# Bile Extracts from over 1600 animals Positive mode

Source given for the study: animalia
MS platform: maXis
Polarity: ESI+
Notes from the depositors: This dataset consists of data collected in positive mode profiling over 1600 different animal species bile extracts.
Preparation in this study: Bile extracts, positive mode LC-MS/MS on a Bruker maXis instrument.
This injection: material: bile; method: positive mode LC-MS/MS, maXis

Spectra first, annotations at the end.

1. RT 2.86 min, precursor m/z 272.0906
- strong [>10%]: 187.0391 [C11H7O3+]	241.0486 [C14H9O4+]	242.0519
- weak [<10%]: 133.0664	144.0822	149.0250	157.0649 [C11H9O+]	161.0969	173.0587	185.0587 [C12H9O2+]	187.1230	188.0431	213.0546 [C13H9O3+]	214.0601	243.0562
2. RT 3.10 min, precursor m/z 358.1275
- strong [>10%]: 187.0395 [C11H7O3+]	241.0488 [C14H9O4+]	242.0535
- weak [<10%]: 100.0752	101.0593 [C5H9O2+]	118.0852 [C5H12NO2+]	185.0602	188.0412	213.0521	240.9727	243.0550
3. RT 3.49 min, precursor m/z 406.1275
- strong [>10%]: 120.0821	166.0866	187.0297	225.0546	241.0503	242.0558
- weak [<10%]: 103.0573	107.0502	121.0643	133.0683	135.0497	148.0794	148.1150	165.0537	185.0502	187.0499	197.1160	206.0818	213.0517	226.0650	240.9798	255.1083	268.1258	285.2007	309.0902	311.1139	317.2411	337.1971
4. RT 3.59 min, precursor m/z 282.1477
- strong [>10%]: 218.0704	219.0803 [C16H11O+]	221.0973 [C16H13O+]	233.0935 [C17H13O+]	234.1029	235.0746	235.1108 [C17H15O+]	236.0826	250.0984	251.1013	265.1205 [C18H17O2+]	266.1240
- weak [<10%]: 179.0852 [C14H11+]	190.0795	191.0848 [C15H11+]	203.0845 [C16H11+]	205.0652	205.0972	206.0775	207.0800 [C15H11O+]	220.0867	221.0624	222.1004	234.0459	237.0881	241.0464	249.0901	252.1031
5. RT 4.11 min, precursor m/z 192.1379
- strong [>10%]: 103.0551 [C8H7+]	105.0701 [C8H9+]	106.0747
- weak [<10%]: 102.9825	104.0590	132.0351	135.0409	169.0516
6. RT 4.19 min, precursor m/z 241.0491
- strong [>10%]: 128.0606	149.0212	157.0653 [C11H9O+]	159.0437 [C10H7O2+]	177.0525	185.0599 [C12H9O2+]	187.0381 [C11H7O3+]	188.0388	213.0542 [C13H9O3+]	241.0477 [precursor]
- weak [<10%]: 103.0570	115.0520	129.0702	131.0481	139.0521	141.0698	145.0270	145.0615	150.0231	155.0621	158.0677	163.0386	167.0453	173.0649	184.0508	186.0623	195.0455	214.0547
7. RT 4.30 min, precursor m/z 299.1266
- strong [>10%]: 105.0702 [C8H9+]	107.0498 [C7H7O+]	133.0642 [C9H9O+]	145.0646 [C10H9O+]	245.0959 [C18H13O+]	263.1062 [C18H15O2+]
- weak [<10%]: 103.0558	108.0530	117.0723	121.0630 [C8H9O+]	131.0467	131.0861	134.0680	144.0565	146.0695	149.0578 [C9H9O2+]	155.0582	159.0816	161.0643	202.0783	217.1012 [C17H13+]	220.0885	231.0813	233.0975 [C17H13O+]	235.1121 [C17H15O+]	247.0741	248.0829	264.1064
8. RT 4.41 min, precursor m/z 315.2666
- strong [>10%]: 105.0716	107.0862 [C8H11+]	109.1009 [C8H13+]	119.0854 [C9H11+]	121.1026	133.1005 [C10H13+]	135.1158 [C10H15+]	145.1001 [C11H13+]	147.1173 [C11H15+]	149.1314 [C11H17+]	159.1170 [C12H15+]	161.1328 [C12H17+]	173.1326 [C13H17+]	175.1499	185.1320 [C14H17+]	187.1478 [C14H19+]	189.1661	199.1459 [C15H19+]	201.1632 [C15H21+]	203.1787 [C15H23+]	213.1634 [C16H21+]	214.1648	215.1805 [C16H23+]	227.1799 [C17H23+]	241.1911	297.2571 [C22H33+]	298.2578	315.2672 [precursor]
9. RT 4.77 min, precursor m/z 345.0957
- strong [>10%]: 284.0669	285.0710	312.0614	313.0650	330.0715	331.0756	345.0947 [precursor]
- weak [<10%]: 136.0128	148.0531	149.0586	151.0400	154.0253	185.0597	213.0567	256.0718	257.0741	269.0464	286.0728	287.0555	297.0357	300.0598	301.0675	302.0717	314.0666	315.0481 [C16H11O7+]	316.0585	329.0643 [C17H13O7+]	332.0800
10. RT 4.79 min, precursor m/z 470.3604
- strong [>10%]: 147.1193	161.1325 [C12H17+]	173.1308 [C13H17+]	175.1483 [C13H19+]	187.1504	189.1647 [C14H21+]	201.1596	203.1790 [C15H23+]	470.3609 [precursor]
- weak [<10%]: 107.0854 [C8H11+]	109.1022 [C8H13+]	123.1167 [C9H15+]	133.1030	134.0955 [C9H12N+]	135.1184	145.1043	149.1338	151.1101 [C10H15O+]	159.1160 [C12H15+]	163.1507	177.1634 [C13H21+]	191.1792 [C14H23+]	193.1582 [C13H21O+]	215.1820	219.1372 [C14H19O2+]	219.1733 [C15H23O+]	255.2068	407.3355
11. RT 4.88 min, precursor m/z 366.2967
- strong [>10%]: 107.0861 [C8H11+]	109.1005 [C8H13+]	119.0855 [C9H11+]	121.1020 [C9H13+]	133.1004 [C10H13+]	134.0958	135.1166 [C10H15+]	145.1001 [C11H13+]	147.1162 [C11H15+]	149.1306 [C11H17+]	159.1164 [C12H15+]	161.1331 [C12H17+]	163.1138	163.1473 [C12H19+]	173.1311 [C13H17+]	175.1471 [C13H19+]	177.1278 [C12H17O+]	185.1341	187.1484 [C14H19+]	199.1487 [C15H19+]	203.1834	217.1607	243.1771	295.2420 [C22H31+]	313.2513 [C22H33O+]	314.2574	331.2632 [C22H35O2+]	349.2731 [C22H37O3+]
12. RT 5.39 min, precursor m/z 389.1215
- strong [>10%]: 328.0929	343.0800 [C18H15O7+]	356.0874	357.0898	359.0756 [C18H15O8+]	373.0893 [C19H17O8+]	374.0976	389.1212 [precursor]
- weak [<10%]: 149.0229 [C8H5O3+]	192.0784	267.0644 [C16H11O4+]	285.0744 [C16H13O5+]	295.0605 [C17H11O5+]	300.0984	313.0677 [C17H13O6+]	313.2506	326.0418	327.0472	327.0812	329.0949	331.0806 [C17H15O7+]	341.0641 [C18H13O7+]	344.0853	345.0920	355.0801 [C19H15O7+]	358.0898	360.0795	375.1022

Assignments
1 (272.0906): Composition C15H14NO4+; not identified further.
2 (358.1275): Composition C19H20NO6+; not identified further. Confidence 0.95.
3 (406.1275): Unassigned.
4 (282.1477): Composition C18H20NO2+; not identified further. Likely class: Aporphines. Confidence 1.00.
5 (192.1379): Composition C12H18NO+; not identified further.
6 (241.0491): Composition C14H9O4+; not identified further.
7 (299.1266): Tentative: Enterolactone (C18H18O4, [M+H]+), O1CC(Cc2cccc(O)c2)C(Cc2cccc(O)c2)C1=O, or a close isomer. Class: Lignans, neolignans and related compounds > Furanoid lignans.
8 (315.2666): Level 3: related to the [M+H-2H2O]+ ion of a known compound, CC(CCCO)C1CCC2C3C(O)CC4CC(O)CCC4(C)C3CC(O)C12C, with -C2H4O (-44.0262 Da). That gives C22H35O+. The formula is firmer than the structure.
9 (345.0957): Ion C18H17O7+, likely [M+H]+ of C18H16O7; structure open. Likely class: Flavonoids. Confidence 1.00.
Chance of each structure for C18H16O7 [M+H]+: Cirsilineol, COc1cc(-c2cc(=O)c3c(O)c(OC)c(OC)cc3o2)ccc1O, p=50%; Eupatorin, COc1ccc(-c2cc(=O)c3c(O)c(OC)c(OC)cc3o2)cc1O, p=31%; something else, p=19%
10 (470.3604): Composition C30H48NO3+; not identified further.
11 (366.2967): Best ion formula, uncertain: C22H40NO3+. Confidence 0.88.
12 (389.1215): Artemetin, COc1ccc(-c2oc3cc(OC)c(OC)c(O)c3c(=O)c2OC)cc1OC or a close isomer (C20H20O8, [M+H]+). Likely class: Flavonoids.
Chance of each structure for C20H20O8 [M+H]+: Artemetin, COc1ccc(-c2oc3cc(OC)c(OC)c(O)c3c(=O)c2OC)cc1OC, p=20%; something else, p=80%
